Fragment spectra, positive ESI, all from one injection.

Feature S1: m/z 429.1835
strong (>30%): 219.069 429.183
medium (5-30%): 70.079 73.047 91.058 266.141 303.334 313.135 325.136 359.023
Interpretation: Not annotated. Retention 286 s.

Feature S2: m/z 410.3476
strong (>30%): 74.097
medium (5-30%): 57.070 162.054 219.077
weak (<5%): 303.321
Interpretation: Unknown. Retention 254 s.

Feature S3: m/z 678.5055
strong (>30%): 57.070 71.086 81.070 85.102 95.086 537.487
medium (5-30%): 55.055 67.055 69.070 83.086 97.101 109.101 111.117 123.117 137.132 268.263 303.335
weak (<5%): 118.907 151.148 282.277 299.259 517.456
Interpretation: [M+H]+ of PE 31:0, C36H72NO8P (rule-based lipid annotation). Retention 314 s.

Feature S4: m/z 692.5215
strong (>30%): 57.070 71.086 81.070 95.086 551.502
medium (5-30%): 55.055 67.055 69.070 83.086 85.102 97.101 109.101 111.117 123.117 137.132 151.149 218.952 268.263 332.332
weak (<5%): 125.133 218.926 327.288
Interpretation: [M+H]+ of PE 32:0, C37H74NO8P (rule-based lipid annotation). Retention 318 s.

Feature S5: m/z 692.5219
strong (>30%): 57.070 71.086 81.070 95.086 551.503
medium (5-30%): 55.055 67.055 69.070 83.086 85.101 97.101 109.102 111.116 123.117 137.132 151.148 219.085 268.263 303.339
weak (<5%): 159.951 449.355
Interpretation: PE 32:0, C37H74NO8P, [M+H]+; phosphatidylethanolamine by its class-specific fragments. Only the total of carbons and double bonds is known. Retention 301 s.

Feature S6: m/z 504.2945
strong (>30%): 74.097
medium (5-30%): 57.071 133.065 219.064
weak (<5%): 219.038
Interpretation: Unknown. Retention 274 s.

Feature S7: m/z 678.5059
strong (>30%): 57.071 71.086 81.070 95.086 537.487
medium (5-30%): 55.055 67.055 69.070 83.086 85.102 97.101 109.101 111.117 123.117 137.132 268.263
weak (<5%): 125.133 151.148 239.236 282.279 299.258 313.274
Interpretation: Lipid: PE 31:0 (C36H72NO8P, [M+H]+). Retention 331 s.

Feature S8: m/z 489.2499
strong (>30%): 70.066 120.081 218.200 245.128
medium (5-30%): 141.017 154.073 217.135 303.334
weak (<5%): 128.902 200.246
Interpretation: Ion formula C28H33N4O4+; adduct and structure open. Class: Carboxylic acids and derivatives. (p = 1.00). Retention 124 s.

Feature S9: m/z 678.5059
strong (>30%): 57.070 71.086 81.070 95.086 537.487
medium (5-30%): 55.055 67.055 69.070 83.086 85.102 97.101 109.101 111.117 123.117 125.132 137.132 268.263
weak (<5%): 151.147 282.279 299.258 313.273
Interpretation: Level 3: PE 31:0 | C36H72NO8P | [M+H]+. Retention 326 s.

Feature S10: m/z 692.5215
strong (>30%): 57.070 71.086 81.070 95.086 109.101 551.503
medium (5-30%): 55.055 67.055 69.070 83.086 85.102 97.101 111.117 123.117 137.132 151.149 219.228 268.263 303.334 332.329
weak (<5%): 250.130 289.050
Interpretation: [M+H]+ of PE 32:0, C37H74NO8P (rule-based lipid annotation). Only the total of carbons and double bonds is known. Retention 306 s.

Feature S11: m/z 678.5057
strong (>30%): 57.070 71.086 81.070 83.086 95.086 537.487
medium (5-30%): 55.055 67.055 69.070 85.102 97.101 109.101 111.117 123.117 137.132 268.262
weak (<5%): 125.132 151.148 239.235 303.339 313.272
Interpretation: Level 3: PE 31:0 | C36H72NO8P | [M+H]+. Retention 320 s.

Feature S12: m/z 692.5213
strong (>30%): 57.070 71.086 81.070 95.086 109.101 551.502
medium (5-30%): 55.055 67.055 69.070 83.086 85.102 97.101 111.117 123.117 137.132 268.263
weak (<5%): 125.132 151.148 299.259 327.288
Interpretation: [M+H]+ of PE 32:0, C37H74NO8P (rule-based lipid annotation). Retention 330 s.

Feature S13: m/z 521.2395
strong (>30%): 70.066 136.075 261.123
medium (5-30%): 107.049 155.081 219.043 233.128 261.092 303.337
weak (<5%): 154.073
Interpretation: Ion formula C28H33N4O6+; adduct and structure open. Class: Carboxylic acids and derivatives. (p = 1.00). Retention 54 s.

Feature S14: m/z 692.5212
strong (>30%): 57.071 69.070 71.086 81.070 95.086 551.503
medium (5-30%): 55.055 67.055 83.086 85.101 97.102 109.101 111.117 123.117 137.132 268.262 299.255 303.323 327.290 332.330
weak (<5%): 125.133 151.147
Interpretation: Level 3: PE 32:0 | C37H74NO8P | [M+H]+. Retention 312 s.

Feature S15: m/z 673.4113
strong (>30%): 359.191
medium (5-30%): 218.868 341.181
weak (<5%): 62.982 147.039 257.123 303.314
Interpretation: No confident match or formula. Retention 158 s.

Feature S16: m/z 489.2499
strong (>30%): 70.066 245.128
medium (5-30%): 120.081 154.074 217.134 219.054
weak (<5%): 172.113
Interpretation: Ion formula C28H33N4O4+; adduct and structure open. (p = 1.00). Retention 118 s.

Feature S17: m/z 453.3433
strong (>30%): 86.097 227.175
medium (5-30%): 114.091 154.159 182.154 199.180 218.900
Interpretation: Ion formula C24H45N4O4+; adduct and structure open. (p = 0.99). Retention 165 s.

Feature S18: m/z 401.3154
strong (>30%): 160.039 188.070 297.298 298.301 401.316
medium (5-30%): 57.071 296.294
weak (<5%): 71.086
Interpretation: Unassigned. Retention 314 s.

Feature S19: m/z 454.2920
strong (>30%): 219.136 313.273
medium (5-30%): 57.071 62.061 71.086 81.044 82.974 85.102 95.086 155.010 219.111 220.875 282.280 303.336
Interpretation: Fragments are those of a lysophosphatidylethanolamine. Mass fits LPE 16:0, C21H44NO7P, as [M+H]+. Retention 319 s.

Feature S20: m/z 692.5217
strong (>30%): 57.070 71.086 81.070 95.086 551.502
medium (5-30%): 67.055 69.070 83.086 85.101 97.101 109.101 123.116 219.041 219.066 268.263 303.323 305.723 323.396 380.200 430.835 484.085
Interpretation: Fragments are those of a phosphatidylethanolamine. Mass fits PE 32:0, C37H74NO8P, as [M+H]+. Only the total of carbons and double bonds is known. Retention 295 s.

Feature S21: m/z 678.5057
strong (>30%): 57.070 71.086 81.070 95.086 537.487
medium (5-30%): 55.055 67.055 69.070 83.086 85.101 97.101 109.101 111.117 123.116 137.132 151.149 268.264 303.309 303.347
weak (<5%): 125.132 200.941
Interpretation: phosphatidylethanolamine; PE 31:0; C36H72NO8P; [M+H]+. Retention 309 s.

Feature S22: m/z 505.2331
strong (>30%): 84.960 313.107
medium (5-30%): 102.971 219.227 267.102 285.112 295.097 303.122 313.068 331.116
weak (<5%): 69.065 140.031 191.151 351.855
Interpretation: Unknown. Retention 99 s.

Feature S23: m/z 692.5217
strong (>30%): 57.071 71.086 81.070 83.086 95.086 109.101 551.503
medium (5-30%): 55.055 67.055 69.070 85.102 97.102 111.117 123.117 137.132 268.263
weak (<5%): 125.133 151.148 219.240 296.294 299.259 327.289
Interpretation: Level 3: PE 32:0 | C37H74NO8P | [M+H]+. Sum composition; the individual chains are not resolved. Retention 324 s.

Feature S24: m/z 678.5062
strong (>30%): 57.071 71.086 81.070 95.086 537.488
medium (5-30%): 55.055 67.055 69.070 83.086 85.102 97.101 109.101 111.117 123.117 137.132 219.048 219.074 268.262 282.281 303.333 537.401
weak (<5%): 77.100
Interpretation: Level 3: PE 31:0 | C36H72NO8P | [M+H]+. Retention 302 s.

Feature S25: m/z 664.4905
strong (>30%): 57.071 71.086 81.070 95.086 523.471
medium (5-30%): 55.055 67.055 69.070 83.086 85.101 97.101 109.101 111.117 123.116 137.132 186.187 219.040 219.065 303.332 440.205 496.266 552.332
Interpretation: Fragments are those of a phosphatidylethanolamine. Mass fits PE 30:0, C35H70NO8P, as [M+H]+. Retention 325 s.

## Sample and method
Organism: Streptomyces sp.
Instrument: Q Exactive HF
Study design: Non-targeted metabolomics of extracts from Streptomyces isolates, intended for natural product discovery in a teaching class. Extracts of several isolates are compared with a media blank and a QC mix.
Sample metadata: method: high mass range acquisition
Title: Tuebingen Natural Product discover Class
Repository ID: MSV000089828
